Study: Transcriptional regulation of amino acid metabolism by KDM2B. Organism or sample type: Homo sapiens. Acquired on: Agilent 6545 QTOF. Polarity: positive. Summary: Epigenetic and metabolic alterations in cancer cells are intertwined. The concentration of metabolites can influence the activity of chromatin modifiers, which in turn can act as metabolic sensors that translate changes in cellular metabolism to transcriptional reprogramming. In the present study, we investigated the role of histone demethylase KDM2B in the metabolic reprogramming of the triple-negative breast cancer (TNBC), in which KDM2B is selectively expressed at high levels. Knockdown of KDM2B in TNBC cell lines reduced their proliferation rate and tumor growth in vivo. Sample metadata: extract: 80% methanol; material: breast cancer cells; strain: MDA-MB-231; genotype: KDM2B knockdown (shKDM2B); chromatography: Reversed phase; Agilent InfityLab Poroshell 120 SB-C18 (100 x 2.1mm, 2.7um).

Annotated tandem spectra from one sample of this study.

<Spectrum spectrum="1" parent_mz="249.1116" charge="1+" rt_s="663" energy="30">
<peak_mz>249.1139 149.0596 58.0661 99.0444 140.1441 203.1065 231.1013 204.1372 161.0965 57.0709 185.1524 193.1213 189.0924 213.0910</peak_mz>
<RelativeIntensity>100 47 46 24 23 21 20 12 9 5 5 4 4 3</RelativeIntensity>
<annotation>"precursor" "C9H9O2+ (loss of C5H8O2)" "" "C5H7O2+ (loss of C9H10O2)" "" "C13H15O2+ (loss of CH2O2)" "" "" "C11H13O+ (loss of C3H4O3)" "C4H9+ (loss of C10H8O4)" "" "" "C12H13O2+ (loss of C2H4O2)" "C14H13O2+ (loss of 2 H2O)"</annotation>
</Spectrum>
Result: The ion is C14H17O4+. Estimated probability 0.99.

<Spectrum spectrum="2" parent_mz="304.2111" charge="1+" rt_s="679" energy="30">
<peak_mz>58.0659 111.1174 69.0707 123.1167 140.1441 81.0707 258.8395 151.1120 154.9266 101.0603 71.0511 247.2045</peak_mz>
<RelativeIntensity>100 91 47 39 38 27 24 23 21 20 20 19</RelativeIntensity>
<annotation>"C3H8N+" "C8H15+ (loss of C7H15NO5)" "C5H9+" "C9H15+ (loss of C6H15NO5)" "C9H18N+ (loss of C6H12O5)" "C6H9+" "" "C10H15O+ (loss of C5H15NO4)" "" "C5H9O2+" "" ""</annotation>
</Spectrum>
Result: Ion formula probably C15H30NO5+. Estimated probability 0.85.

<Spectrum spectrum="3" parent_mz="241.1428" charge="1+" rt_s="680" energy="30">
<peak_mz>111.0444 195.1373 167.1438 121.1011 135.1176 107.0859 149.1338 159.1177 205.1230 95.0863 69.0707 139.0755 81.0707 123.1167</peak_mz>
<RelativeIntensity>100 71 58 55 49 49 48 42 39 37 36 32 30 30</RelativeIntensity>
<annotation>"C6H7O2+ (loss of C7H14O2)" "" "C11H19O+ (loss of C2H2O3)" "C9H13+ (loss of C4H8O4)" "C10H15+ (loss of C3H6O4)" "C8H11+ (loss of C5H10O4)" "C11H17+ (loss of C2H4O4)" "C12H15+ (loss of CH6O4)" "C13H17O2+ (loss of 2 H2O)" "C7H11+ (loss of C6H10O4)" "C5H9+ (loss of C8H12O4)" "C8H11O2+ (loss of C5H10O2)" "C6H9+ (loss of C7H12O4)" "C9H15+ (loss of C4H6O4)"</annotation>
</Spectrum>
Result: The ion is C13H21O4+. Estimated probability 0.97.

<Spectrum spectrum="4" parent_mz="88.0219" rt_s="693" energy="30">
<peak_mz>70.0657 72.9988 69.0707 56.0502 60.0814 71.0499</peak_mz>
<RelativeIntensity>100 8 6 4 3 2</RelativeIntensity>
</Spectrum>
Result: Unknown.

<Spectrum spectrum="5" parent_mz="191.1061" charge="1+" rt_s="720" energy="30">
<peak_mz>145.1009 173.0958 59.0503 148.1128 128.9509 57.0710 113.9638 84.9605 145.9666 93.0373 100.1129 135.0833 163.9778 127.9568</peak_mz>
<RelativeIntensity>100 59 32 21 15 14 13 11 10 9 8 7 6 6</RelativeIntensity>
<annotation>"C11H13+ (loss of CH2O2)" "C12H13O+ (loss of H2O)" "C3H7O+ (loss of C9H8O)" "" "" "C4H9+ (loss of C8H6O2)" "" "" "" "" "" "" "" ""</annotation>
</Spectrum>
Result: The ion is C12H15O2+. Estimated probability 1.00.
Chance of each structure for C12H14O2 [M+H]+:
Butylphthalide, CCCCC1OC(=O)c2ccccc21 26%
3,5-dimethyl-5-phenyloxolan-2-one, CC1CC(C)(c2ccccc2)OC1=O 4%
7-oxatetracyclo[6.5.0.02,6.04,9]trideca-10,12-dien-5-ol, OC1C2CC3C4C=CC=CC2C4OC13 3%
none of these 67%

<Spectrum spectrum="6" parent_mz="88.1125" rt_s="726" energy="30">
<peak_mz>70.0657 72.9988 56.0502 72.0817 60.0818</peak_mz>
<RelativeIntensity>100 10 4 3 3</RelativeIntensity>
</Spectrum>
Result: Unassigned.

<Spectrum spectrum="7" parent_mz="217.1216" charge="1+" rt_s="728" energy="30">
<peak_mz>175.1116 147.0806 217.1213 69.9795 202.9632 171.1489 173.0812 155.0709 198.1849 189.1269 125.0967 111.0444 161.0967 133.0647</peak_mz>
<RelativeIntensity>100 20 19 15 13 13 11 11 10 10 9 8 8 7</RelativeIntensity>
<annotation>"C12H15O+ (loss of C2H2O)" "C10H11O+ (loss of C4H6O)" "precursor" "" "" "" "" "" "" "" "C8H13O+ (loss of C6H4O)" "C6H7O2+ (loss of C8H10)" "C11H13O+ (loss of C3H4O)" "C9H9O+ (loss of C5H8O)"</annotation>
</Spectrum>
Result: The ion is C14H17O2+. Estimated probability 0.98.

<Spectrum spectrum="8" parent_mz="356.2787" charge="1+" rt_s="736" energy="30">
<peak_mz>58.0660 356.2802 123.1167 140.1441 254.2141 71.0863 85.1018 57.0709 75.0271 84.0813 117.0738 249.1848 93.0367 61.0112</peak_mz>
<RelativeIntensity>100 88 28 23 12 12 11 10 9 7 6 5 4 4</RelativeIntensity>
<annotation>"C3H8N+" "precursor" "C9H15+" "C9H18N+" "" "C5H11+" "C6H13+" "C4H9+" "" "C5H10N+" "" "" "" ""</annotation>
</Spectrum>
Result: C20H38NO4+; most likely C20H37NO4 as [M+H]+. No structure assigned. Class: Fatty Acyls. Estimated probability 0.94.
Chance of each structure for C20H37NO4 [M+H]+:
COC(=O)CCCCCCCCC(=O)OC1CC(C)(C)NC(C)(C)C1 (in silico) 11%
CCC(C)(CC(C)(C)C(=O)OC)C(=O)OC1CC(C)(C)NC(C)(C)C1 3%
none of these 86%

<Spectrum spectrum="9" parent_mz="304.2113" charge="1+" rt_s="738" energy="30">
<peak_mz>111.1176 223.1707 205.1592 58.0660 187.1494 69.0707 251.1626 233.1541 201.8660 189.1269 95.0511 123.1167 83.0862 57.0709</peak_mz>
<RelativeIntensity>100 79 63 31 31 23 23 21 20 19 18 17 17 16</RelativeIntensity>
<annotation>"C8H15+ (loss of C7H15NO5)" "C14H23O2+ (loss of CH7NO3)" "C14H21O+ (loss of CH9NO4)" "" "C14H19+ (loss of CH11NO5)" "C5H9+" "" "C15H21O2+ (loss of H9NO3)" "" "" "" "C9H15+ (loss of C6H15NO5)" "C6H11+" "C4H9+"</annotation>
</Spectrum>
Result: The ion is C15H30NO5+. Estimated probability 0.99.

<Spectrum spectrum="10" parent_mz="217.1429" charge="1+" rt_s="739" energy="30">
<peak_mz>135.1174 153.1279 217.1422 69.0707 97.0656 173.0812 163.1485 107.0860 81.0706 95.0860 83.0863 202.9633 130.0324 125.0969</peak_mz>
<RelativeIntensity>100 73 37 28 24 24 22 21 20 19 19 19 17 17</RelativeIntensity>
<annotation>"C10H15+ (loss of CH6O4)" "C10H17O+ (loss of CH2O2 + H2O)" "precursor" "C5H9+ (loss of C6H12O4)" "C6H9O+ (loss of C5H12O3)" "C8H13O4+ (loss of C3H8)" "" "C8H11+ (loss of C3H10O4)" "C6H9+ (loss of C5H12O4)" "C7H11+ (loss of C4H10O4)" "C6H11+ (loss of C5H10O4)" "" "" "C8H13O+ (loss of C3H8O3)"</annotation>
</Spectrum>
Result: The ion is C11H21O4+. Estimated probability 1.00.

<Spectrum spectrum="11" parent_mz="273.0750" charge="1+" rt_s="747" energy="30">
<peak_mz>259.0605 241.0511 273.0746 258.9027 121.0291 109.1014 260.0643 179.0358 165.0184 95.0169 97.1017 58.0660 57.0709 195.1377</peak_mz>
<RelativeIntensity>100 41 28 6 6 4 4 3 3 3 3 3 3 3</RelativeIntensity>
<annotation>"C14H11O5+ (loss of CH2)" "C14H9O4+ (loss of CH4O)" "precursor" "" "C7H5O2+ (loss of C8H8O3)" "" "" "" "" "" "" "" "" ""</annotation>
</Spectrum>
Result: C15H13O5+; most likely C15H12O5 as [M+H]+. No structure assigned. Class: Benzene and substituted derivatives. Estimated probability 0.97.
Chance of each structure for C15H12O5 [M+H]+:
methyl 2-hydroxy-5-(2-hydroxybenzoyl)benzoate, COC(=O)c1cc(C(=O)c2ccccc2O)ccc1O 18%
none of these 82%

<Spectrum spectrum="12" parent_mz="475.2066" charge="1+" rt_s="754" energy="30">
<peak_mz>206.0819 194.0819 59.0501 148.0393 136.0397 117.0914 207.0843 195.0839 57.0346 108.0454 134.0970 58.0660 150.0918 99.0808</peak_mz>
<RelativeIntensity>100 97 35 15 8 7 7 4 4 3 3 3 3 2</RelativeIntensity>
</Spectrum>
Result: No annotation.

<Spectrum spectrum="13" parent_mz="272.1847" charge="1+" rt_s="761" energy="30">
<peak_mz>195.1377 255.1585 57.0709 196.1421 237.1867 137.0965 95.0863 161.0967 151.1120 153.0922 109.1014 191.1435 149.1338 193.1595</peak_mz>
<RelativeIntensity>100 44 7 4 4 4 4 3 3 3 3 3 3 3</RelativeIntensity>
<annotation>"C12H19O2+ (loss of C2H7NO2)" "" "C4H9+" "" "" "" "" "" "" "" "" "" "" ""</annotation>
</Spectrum>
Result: C14H26NO4+; most likely C14H22O4 as [M+NH4]+. No structure assigned. Estimated probability 0.96.
Chance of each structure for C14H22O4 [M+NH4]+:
CCC1(C(C)C)OC(=O)C(=C(C)OC(C)=O)C1C 16%
CC(C)(C)CC(C)(C)C1=CC(=O)OC1CC(=O)O 6%
CCC1(CC)OC(=O)C(=C(C)OC(C)=O)C1(C)C 5%
none of these 73%

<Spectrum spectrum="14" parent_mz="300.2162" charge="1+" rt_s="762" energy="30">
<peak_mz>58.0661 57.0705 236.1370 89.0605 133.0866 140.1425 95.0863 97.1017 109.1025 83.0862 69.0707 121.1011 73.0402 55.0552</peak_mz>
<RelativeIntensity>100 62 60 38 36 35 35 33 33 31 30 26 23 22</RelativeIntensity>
<annotation>"" "C4H9+" "" "" "" "" "C7H11+" "C7H13+" "C8H13+ (loss of C8H17NO4)" "C6H11+" "C5H9+" "C9H13+ (loss of C7H17NO4)" "" "C4H7+"</annotation>
</Spectrum>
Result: The ion is C16H30NO4+. Estimated probability 0.97.

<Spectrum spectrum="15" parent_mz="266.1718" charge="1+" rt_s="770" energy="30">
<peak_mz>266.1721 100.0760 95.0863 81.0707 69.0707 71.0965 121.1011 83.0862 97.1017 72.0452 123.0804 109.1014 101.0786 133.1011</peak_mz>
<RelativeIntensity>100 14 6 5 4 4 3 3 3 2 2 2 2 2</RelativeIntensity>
<annotation>"precursor" "C5H10NO+ (loss of C8H15NaO2)" "C7H11+ (loss of C6H14NNaO3)" "C6H9+ (loss of C7H16NNaO3)" "C5H9+ (loss of C8H16NNaO3)" "" "C9H13+ (loss of C4H12NNaO3)" "C6H11+ (loss of C7H14NNaO3)" "C7H13+ (loss of C6H12NNaO3)" "C3H6NO+ (loss of C10H19NaO2)" "C8H11O+ (loss of C5H14NNaO2)" "C8H13+ (loss of C5H12NNaO3)" "" "C10H13+ (loss of C3H12NNaO3)"</annotation>
</Spectrum>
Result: The ion is C13H25NNaO3+. This ion alone may not settle the call. Estimated probability 0.93.

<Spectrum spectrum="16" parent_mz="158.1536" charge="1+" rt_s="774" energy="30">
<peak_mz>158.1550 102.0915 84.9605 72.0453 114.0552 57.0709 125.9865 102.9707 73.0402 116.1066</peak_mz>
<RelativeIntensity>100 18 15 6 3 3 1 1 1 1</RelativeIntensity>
<annotation>"precursor" "C5H12NO+ (loss of C4H8)" "" "C3H6NO+ (loss of C6H14)" "" "C4H9+ (loss of C5H11NO)" "" "" "" ""</annotation>
</Spectrum>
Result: C9H20NO+; most likely C9H19NO as [M+H]+. No structure assigned. Estimated probability 0.91.
Chance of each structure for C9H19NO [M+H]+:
N,N-dimethylheptanamide, CCCCCCC(=O)N(C)C 6%
N,N-dibutylformamide, CCCCN(C=O)CCCC 5%
none of these 89%

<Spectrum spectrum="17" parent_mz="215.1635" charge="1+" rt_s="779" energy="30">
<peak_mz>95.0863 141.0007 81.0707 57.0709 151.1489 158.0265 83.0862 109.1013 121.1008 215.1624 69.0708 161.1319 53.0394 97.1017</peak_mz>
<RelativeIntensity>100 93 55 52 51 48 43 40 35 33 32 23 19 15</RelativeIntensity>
<annotation>"C7H11+ (loss of C5H12O3)" "" "C6H9+ (loss of C6H14O3)" "C4H9+ (loss of C8H14O3)" "C11H19+ (loss of CH2O2 + H2O)" "" "C6H11+ (loss of C6H12O3)" "C8H13+ (loss of C4H10O3)" "C9H13+ (loss of C3H10O3)" "precursor" "C5H9+ (loss of C7H14O3)" "" "C4H5+ (loss of C8H18O3)" "C7H13+ (loss of C5H10O3)"</annotation>
</Spectrum>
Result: C12H23O3+; most likely C12H22O3 as [M+H]+. No structure assigned. Estimated probability 0.99.

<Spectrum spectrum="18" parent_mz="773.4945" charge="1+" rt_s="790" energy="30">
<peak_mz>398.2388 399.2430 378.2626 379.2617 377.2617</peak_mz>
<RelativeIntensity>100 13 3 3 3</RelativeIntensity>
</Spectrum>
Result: Unknown.

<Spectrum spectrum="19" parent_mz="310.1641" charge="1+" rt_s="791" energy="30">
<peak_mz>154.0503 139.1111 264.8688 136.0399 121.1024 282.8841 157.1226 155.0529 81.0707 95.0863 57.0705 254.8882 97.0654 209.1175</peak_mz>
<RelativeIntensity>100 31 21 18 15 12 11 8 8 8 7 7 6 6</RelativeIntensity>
<annotation>"C7H8NO3+ (loss of C9H16O2)" "" "" "C7H6NO2+ (loss of C9H18O3)" "C9H13+ (loss of C7H11NO5)" "" "C9H17O2+ (loss of C7H7NO3)" "" "C6H9+" "C7H11+" "C4H9+" "" "C6H9O+" "C12H17O3+ (loss of C4H7NO2)"</annotation>
</Spectrum>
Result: The ion is C16H24NO5+. Class: Benzene and substituted derivatives. Estimated probability 0.95.

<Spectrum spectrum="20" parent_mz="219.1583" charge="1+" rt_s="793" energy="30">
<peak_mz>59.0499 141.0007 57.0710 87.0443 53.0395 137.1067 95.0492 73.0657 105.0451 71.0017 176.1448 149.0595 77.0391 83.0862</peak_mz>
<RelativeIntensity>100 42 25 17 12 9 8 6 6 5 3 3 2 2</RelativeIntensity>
<annotation>"C3H7O+ (loss of C8H16O3)" "" "C4H9+ (loss of C7H14O4)" "C4H7O2+ (loss of C7H16O2)" "C4H5+ (loss of C7H18O4)" "" "C6H7O+ (loss of C5H16O3)" "C4H9O+ (loss of C7H14O3)" "" "" "" "" "" ""</annotation>
</Spectrum>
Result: C11H23O4+; most likely C11H22O4 as [M+H]+. No structure assigned. Estimated probability 0.96.

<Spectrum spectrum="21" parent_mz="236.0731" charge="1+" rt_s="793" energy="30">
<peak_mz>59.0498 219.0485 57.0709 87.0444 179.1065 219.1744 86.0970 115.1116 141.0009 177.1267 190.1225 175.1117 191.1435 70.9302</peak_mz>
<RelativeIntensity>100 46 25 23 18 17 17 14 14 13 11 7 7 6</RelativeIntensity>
<annotation>"C3H7O+ (loss of C9H7NOS)" "C12H11O2S+ (loss of NH3)" "C4H9+ (loss of C8H5NO2S)" "C4H7O2+ (loss of C8H7NS)" "" "" "" "" "C6H5O2S+ (loss of C6H9N)" "" "" "" "" ""</annotation>
</Spectrum>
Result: The ion is C12H14NO2S+. This ion alone may not settle the call. Estimated probability 0.97.

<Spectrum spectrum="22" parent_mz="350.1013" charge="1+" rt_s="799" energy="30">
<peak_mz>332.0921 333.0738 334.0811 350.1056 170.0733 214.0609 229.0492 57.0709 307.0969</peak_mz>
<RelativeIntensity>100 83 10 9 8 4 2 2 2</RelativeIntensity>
<annotation>"C20H14NO4+ (loss of H2O)" "" "" "precursor" "" "" "" "" ""</annotation>
</Spectrum>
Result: C20H16NO5+; most likely C20H15NO5 as [M+H]+. No structure assigned. Class: Benzene and substituted derivatives. Estimated probability 0.94.
Chance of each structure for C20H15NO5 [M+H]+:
NC(=O)c1ccc(Oc2ccc(Oc3ccc(C(=O)O)cc3)cc2)cc1 (in silico) 15%
none of these 85%

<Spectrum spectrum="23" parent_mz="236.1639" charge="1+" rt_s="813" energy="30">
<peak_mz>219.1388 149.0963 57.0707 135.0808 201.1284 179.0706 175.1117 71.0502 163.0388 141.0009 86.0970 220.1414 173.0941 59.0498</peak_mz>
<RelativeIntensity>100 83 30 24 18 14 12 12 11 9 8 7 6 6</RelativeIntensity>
<annotation>"C14H19O2+ (loss of NH3)" "C10H13O+ (loss of C4H9NO)" "C4H9+ (loss of C10H13NO2)" "C9H11O+ (loss of C5H11NO)" "C14H17O+ (loss of H2O + NH3)" "" "C12H15O+ (loss of C2H7NO)" "C4H7O+ (loss of C10H15NO)" "" "" "" "" "" "C3H7O+ (loss of C11H15NO)"</annotation>
</Spectrum>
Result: C14H22NO2+; most likely C14H18O2 as [M+NH4]+. No structure assigned. Estimated probability 0.95.

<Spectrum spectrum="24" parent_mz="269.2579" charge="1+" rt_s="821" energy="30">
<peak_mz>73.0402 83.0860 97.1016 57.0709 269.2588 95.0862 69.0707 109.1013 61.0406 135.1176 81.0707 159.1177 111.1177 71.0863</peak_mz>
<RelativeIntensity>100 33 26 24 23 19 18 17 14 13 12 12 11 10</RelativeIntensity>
<annotation>"C2H5N2O+ (loss of C14H28)" "C6H11+ (loss of C10H22N2O)" "C7H13+ (loss of C9H20N2O)" "C4H9+" "precursor" "C7H11+ (loss of C9H22N2O)" "C5H9+" "C8H13+ (loss of C8H20N2O)" "" "C10H15+ (loss of C6H18N2O)" "C6H9+ (loss of C10H24N2O)" "" "C8H15+ (loss of C8H18N2O)" "C5H11+ (loss of C11H22N2O)"</annotation>
</Spectrum>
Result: C16H33N2O+; most likely C16H32N2O as [M+H]+. No structure assigned. Estimated probability 0.77.

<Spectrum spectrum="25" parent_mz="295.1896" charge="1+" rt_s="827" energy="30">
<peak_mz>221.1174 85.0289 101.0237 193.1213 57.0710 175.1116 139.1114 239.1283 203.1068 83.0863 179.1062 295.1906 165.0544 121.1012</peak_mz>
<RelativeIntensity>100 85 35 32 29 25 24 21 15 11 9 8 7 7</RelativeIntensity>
<annotation>"C13H17O3+ (loss of C4H10O)" "C4H5O2+" "C4H5O3+ (loss of C13H22O)" "" "C4H9+" "C12H15O+ (loss of C5H12O3)" "C9H15O+ (loss of C8H12O3)" "C13H19O4+ (loss of C4H8)" "" "C6H11+" "" "precursor" "C9H9O3+ (loss of C8H18O)" "C9H13+ (loss of C8H14O4)"</annotation>
</Spectrum>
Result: The ion is C17H27O4+. Estimated probability 1.00.

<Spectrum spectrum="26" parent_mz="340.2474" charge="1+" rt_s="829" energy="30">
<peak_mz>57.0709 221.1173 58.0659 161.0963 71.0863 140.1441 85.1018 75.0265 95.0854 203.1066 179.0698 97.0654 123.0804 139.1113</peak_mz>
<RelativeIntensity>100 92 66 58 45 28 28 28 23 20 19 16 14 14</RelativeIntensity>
<annotation>"C4H9+" "" "" "C11H13O+ (loss of C8H21NO3)" "C5H11+" "" "C6H13+" "" "C7H11+" "" "" "C6H9O+" "C8H11O+" "C9H15O+"</annotation>
</Spectrum>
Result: The ion is C19H34NO4+. Estimated probability 1.00.

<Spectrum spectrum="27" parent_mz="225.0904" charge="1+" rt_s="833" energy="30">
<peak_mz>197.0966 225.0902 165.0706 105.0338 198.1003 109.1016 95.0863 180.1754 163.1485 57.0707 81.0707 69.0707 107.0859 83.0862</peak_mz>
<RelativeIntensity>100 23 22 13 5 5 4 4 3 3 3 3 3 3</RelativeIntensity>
<annotation>"C14H13O+ (loss of CO)" "precursor" "C13H9+ (loss of C2H4O2)" "C7H5O+ (loss of C8H8O)" "" "" "" "" "" "" "" "" "" ""</annotation>
</Spectrum>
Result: The ion is C15H13O2+. Estimated probability 1.00.

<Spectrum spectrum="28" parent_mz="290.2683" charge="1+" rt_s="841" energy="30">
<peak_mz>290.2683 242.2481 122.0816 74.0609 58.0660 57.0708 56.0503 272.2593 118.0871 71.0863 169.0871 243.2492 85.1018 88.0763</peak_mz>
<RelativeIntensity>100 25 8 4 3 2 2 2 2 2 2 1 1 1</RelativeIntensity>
<annotation>"precursor" "C15H32NO+ (loss of CH4O2)" "C4H12NO3+ (loss of C12H24)" "C3H8NO+" "C3H8N+" "C4H9+" "C3H6N+" "C16H34NO2+ (loss of H2O)" "C5H12NO2+ (loss of C11H24O)" "C5H11+" "" "" "C6H13+" "C4H10NO+"</annotation>
</Spectrum>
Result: The ion is C16H36NO3+. Class: Organonitrogen compounds. Estimated probability 0.99.

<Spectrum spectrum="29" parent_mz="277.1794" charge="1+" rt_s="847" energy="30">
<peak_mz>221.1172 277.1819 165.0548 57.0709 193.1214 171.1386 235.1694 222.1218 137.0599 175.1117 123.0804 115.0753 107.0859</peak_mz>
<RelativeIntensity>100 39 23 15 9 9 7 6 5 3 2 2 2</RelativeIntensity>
<annotation>"C13H17O3+ (loss of C4H8)" "precursor" "C9H9O3+ (loss of C8H16)" "C4H9+" "" "C10H19O2+ (loss of C7H6O)" "C15H23O2+ (loss of C2H2O)" "" "C8H9O2+ (loss of C9H16O)" "" "" "" ""</annotation>
</Spectrum>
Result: C17H25O3+; most likely C17H24O3 as [M+H]+. No structure assigned. Estimated probability 0.95.

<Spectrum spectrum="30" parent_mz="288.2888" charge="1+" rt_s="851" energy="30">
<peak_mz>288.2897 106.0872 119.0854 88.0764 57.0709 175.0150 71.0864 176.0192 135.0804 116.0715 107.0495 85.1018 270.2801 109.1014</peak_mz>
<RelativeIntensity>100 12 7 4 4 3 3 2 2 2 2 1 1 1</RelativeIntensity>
<annotation>"precursor" "C4H12NO2+ (loss of C13H26)" "" "C4H10NO+" "C4H9+" "" "C5H11+" "" "" "" "" "C6H13+" "C17H36NO+ (loss of H2O)" "C8H13+ (loss of C9H25NO2)"</annotation>
</Spectrum>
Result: The ion is C17H38NO2+. Estimated probability 0.95.

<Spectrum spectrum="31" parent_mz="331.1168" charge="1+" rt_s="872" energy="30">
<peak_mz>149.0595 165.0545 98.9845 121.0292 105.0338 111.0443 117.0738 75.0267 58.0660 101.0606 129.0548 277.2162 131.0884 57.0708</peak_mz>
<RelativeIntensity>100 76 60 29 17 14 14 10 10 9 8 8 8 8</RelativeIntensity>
<annotation>"C9H9O2+ (loss of C9H10O4)" "C9H9O3+ (loss of C9H10O3)" "" "C7H5O2+" "C7H5O+" "C6H7O2+" "" "" "" "C5H9O2+" "C6H9O3+" "" "" "C4H9+"</annotation>
</Spectrum>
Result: C18H19O6+; most likely C18H18O6 as [M+H]+. No structure assigned. Estimated probability 0.95.
Chance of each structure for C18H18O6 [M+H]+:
O=C(OCCOCCOC(=O)c1ccc(O)cc1)c1ccccc1 (in silico) 7%
O=C(OCCOCCOC(=O)c1ccccc1O)c1ccccc1 (in silico) 3%
none of these 90%

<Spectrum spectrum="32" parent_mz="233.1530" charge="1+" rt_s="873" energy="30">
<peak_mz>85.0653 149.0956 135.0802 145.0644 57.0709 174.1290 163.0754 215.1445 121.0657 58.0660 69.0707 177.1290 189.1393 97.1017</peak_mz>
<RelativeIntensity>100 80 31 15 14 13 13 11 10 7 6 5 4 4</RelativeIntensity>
<annotation>"C5H9O+ (loss of C10H12O)" "C10H13O+ (loss of C5H8O)" "C9H11O+ (loss of C6H10O)" "C10H9O+ (loss of C5H12O)" "C4H9+ (loss of C11H12O2)" "" "C10H11O2+ (loss of C5H10)" "C15H19O+ (loss of H2O)" "C8H9O+ (loss of C7H12O)" "" "C5H9+ (loss of C10H12O2)" "C12H17O+ (loss of C3H4O)" "" "C7H13+ (loss of C8H8O2)"</annotation>
</Spectrum>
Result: The ion is C15H21O2+. This ion alone may not settle the call. Estimated probability 0.91.

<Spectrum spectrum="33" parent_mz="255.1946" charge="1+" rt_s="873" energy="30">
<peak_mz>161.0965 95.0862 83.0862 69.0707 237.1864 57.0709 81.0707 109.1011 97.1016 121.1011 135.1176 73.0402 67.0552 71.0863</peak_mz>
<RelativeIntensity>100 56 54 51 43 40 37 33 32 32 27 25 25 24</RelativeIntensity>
<annotation>"" "C7H11+ (loss of C8H16O3)" "C6H11+ (loss of C9H16O3)" "C5H9+ (loss of C10H18O3)" "C15H25O2+ (loss of H2O)" "C4H9+ (loss of C11H18O3)" "C6H9+ (loss of C9H18O3)" "C8H13+ (loss of C7H14O3)" "C7H13+ (loss of C8H14O3)" "C9H13+ (loss of C6H14O3)" "C10H15+ (loss of C5H12O3)" "" "C5H7+ (loss of C10H20O3)" "C5H11+ (loss of C10H16O3)"</annotation>
</Spectrum>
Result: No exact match. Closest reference: FA 14:1 ([M+H]+ 227.2006), shifted by +27.9949 (+CO). Ion C15H27O3+, neutral C15H26O3. The formula is firmer than the structure.
